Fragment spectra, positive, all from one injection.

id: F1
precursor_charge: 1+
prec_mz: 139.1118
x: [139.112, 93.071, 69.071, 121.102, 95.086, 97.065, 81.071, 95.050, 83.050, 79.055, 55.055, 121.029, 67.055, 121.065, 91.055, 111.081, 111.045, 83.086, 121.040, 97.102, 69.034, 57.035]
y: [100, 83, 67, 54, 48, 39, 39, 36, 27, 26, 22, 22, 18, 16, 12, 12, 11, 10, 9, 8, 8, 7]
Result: Fragment formulas: 121.102 C9H13+, 97.065 C6H9O+, 95.086 C7H11+, 93.071 C7H9+, 81.071 C6H9+, 69.071 C5H9+. The ion is C9H15O+. It comes off at 11.2 min.

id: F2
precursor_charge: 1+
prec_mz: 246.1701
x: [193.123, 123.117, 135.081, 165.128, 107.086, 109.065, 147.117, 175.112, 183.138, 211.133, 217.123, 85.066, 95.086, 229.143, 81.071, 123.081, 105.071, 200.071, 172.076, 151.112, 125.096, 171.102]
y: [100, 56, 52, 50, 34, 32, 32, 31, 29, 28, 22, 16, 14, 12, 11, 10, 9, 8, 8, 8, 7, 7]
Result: Assigned ions: 193.123 C12H17O2+, 123.117 C9H15+. The ion is C12H24NO4+. It comes off at 11.3 min.

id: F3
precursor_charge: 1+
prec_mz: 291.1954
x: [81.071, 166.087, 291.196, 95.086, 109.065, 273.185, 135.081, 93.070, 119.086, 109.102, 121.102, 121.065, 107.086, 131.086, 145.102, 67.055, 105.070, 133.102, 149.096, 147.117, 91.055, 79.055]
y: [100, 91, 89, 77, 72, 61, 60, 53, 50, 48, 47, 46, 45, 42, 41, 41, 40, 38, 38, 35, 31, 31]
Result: Assigned ions: 109.065 C7H9O+, 95.086 C7H11+, 81.071 C6H9+. The ion is C18H27O3+. It comes off at 11.2 min.

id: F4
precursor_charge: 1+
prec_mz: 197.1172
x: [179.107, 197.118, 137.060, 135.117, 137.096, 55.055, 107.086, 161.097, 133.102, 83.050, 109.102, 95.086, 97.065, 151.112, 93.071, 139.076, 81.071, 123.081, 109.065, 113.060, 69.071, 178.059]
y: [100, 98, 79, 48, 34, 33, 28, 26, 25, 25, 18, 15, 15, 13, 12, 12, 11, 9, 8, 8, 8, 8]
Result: Fragments: 179.107 C11H15O2+, 137.096 C9H13O+, 137.060 C8H9O2+, 135.117 C10H15+. The ion is C11H17O3+. It comes off at 11.2 min.

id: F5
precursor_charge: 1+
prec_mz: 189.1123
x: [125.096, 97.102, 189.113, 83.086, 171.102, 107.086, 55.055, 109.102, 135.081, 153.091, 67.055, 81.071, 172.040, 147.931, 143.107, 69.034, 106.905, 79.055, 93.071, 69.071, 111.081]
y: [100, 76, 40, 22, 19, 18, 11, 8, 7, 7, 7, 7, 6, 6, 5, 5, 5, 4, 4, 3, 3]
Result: Losses: H2O (water) to 171.102. Level 2: Azelaic acid | C9H16O4 | [M+H]+ | O=C(O)CCCCCCCC(=O)O Shorthand FA 9:1;O2. Belongs to Lipids and lipid-like molecules / Fatty Acyls. It comes off at 11.3 min.

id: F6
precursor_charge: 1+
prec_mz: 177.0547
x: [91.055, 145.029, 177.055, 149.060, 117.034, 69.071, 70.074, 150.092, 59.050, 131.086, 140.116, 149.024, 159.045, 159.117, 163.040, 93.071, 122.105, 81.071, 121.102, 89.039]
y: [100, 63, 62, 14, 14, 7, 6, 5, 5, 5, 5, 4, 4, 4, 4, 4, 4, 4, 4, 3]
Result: Main product ions: 149.060 C9H9O2+, 145.029 C9H5O2+, 117.034 C8H5O+, 91.055 C7H7+. The ion is C10H9O3+. It comes off at 11.3 min.

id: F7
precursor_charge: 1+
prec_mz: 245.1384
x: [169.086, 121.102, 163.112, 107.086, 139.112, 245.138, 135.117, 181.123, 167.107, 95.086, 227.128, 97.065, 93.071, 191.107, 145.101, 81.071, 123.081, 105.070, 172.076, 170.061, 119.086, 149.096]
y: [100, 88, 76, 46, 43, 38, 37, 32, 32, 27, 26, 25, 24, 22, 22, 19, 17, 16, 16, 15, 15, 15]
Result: Main product ions: 169.086 C9H13O3+, 163.112 C11H15O+, 121.102 C9H13+. Likely formula C12H20O5 ([M+H]+, ion C12H21O5+). It comes off at 11.3 min.

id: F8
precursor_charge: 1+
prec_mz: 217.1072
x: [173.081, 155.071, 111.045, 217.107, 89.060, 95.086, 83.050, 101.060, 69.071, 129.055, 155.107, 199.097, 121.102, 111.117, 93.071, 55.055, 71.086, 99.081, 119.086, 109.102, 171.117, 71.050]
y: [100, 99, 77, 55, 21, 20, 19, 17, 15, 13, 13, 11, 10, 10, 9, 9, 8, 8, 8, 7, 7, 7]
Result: Main product ions: 173.081 C8H13O4+, 155.071 C8H11O3+, 111.045 C6H7O2+. The ion is C10H17O5+. It comes off at 11.3 min.
Chance of each structure: Lactone G (AA-DEG), O=C1CCCCC(=O)OCCOCCO1 as [M+H]+ (30%); bis(2-hydroxyethyl) hexanedioate, O=C(CCCCC(=O)OCCO)OCCO as [M+H-H2O]+ (10%); 6-[2-(2-hydroxyethoxy)ethoxy]-6-oxohexanoic acid, O=C(O)CCCCC(=O)OCCOCCO as [M+H-H2O]+ (9%); other (51%)

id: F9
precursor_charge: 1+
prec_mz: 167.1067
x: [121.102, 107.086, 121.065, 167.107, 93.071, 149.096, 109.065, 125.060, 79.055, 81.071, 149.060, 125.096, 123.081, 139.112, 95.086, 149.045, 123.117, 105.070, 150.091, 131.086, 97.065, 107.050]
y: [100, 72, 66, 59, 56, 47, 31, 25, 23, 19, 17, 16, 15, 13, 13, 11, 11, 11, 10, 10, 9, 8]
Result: Fragment formulas: 121.102 C9H13+, 107.086 C8H11+. The ion is C10H15O2+. It comes off at 11.3 min.

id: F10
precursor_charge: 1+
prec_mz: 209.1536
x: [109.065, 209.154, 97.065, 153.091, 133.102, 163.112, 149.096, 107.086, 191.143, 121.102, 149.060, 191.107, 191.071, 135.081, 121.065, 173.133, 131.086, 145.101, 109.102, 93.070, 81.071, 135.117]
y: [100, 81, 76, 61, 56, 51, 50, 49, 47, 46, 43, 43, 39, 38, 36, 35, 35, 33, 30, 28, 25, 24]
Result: Assigned ions: 109.065 C7H9O+, 97.065 C6H9O+. The ion is C13H21O2+. It comes off at 11.3 min.

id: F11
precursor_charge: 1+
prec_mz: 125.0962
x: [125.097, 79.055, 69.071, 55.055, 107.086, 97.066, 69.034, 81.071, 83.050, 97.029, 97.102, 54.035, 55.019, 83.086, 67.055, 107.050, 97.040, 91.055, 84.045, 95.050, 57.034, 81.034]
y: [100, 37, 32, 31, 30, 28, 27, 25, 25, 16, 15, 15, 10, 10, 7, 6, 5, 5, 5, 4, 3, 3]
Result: Assigned ions: 79.055 C6H7+, 69.071 C5H9+, 55.055 C4H7+. The ion is C8H13O+. It comes off at 11.2 min.

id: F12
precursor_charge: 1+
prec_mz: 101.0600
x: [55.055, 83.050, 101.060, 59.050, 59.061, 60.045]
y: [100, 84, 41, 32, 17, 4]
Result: Peaks explained: 83.050 C5H7O+, 59.050 C3H7O+, 55.055 C4H7+. The ion is C5H9O2+. Likely class: Lactones. It comes off at 11.3 min.

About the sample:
Organism: Mus musculus
MS platform: Q-Exactive
Study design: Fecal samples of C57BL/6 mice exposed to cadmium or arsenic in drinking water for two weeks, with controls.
Sample metadata: material: feces; time: 2 weeks exposure; strain: C57BL/6; method: nanoLC Q-Exactive positive DDA; medium: drinking water
Data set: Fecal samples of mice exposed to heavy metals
